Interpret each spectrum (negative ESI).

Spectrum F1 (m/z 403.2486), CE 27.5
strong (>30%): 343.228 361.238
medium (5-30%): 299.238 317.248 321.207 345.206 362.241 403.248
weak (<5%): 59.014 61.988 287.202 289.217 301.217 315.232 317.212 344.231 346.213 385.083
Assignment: The ion is C24H35O5-.
Peak formulas, by exact mass: 59.014 C2H3O2-; 299.238 C21H31O-; 317.212 C20H29O3-; 317.248 C21H33O2-; 321.207 C19H29O4-; 343.228 C22H31O3-; 345.206 C21H29O4-; 361.238 C22H33O4-; 403.248 C24H35O5- precursor

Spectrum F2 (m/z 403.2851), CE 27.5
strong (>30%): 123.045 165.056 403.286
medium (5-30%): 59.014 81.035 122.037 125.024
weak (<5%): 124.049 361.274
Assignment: C25H39O4-; most likely C25H40O4 as [M-H]-. No structure assigned.
Peak formulas, by exact mass: 59.014 C2H3O2-; 81.035 C5H5O-; 122.037 C7H6O2-•; 123.045 C7H7O2-; 125.024 C6H5O3-; 165.056 C9H9O3-; 403.286 C25H39O4- precursor

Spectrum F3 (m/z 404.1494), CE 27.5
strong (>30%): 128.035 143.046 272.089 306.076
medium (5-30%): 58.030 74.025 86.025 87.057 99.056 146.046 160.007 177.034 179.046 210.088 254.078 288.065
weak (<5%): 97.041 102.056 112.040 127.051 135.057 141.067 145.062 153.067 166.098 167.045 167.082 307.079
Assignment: C16H26N3O7S-; most likely C16H27N3O7S as [M-H]-. No structure assigned. Likely class: Carboxylic acids and derivatives.
Structure candidates for C16H27N3O7S [M-H]-, most likely first: CCCC(CC=O)SCC(NC(=O)CCC(N)C(=O)O)C(=O)NCC(=O)O: 0.20; something else: 0.80
Peak formulas, by exact mass: 58.030 C2H4NO-; 74.025 C2H4NO2-; 86.025 C3H4NO2-; 87.057 C3H7N2O-; 99.056 C4H7N2O-; 128.035 C5H6NO3-; 135.057 C7H7N2O-; 141.067 C6H9N2O2-; 143.046 C5H7N2O3-; 146.046 C5H8NO4-; 153.067 C7H9N2O2-; 160.007 C5H6NO3S-; 167.045 C7H7N2O3-; 179.046 C8H7N2O3-; 210.088 C9H12N3O3-; 254.078 C10H12N3O5-; 272.089 C10H14N3O6-; 288.065 C10H14N3O5S-; 306.076 C10H16N3O6S-

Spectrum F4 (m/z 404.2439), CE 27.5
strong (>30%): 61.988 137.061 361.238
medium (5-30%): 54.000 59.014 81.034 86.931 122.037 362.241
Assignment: The ion is best explained as C23H34NO5-.
Peak formulas, by exact mass: 59.014 C2H3O2-; 81.034 C5H5O-; 122.037 C7H6O2-•; 137.061 C8H9O2-; 361.238 C22H33O4-

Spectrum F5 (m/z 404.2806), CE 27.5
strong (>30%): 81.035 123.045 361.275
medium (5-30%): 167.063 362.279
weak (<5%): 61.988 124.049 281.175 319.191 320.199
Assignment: C24H38NO4-; most likely C24H39NO4 as [M-H]-. No structure assigned.
Peak formulas, by exact mass: 81.035 C5H5O-; 123.045 C7H7O2-; 319.191 C19H27O4-; 361.275 C23H37O3-

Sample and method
Organism listed for the study: Ardisia japonica
Acquired on: Q Exactive
Title: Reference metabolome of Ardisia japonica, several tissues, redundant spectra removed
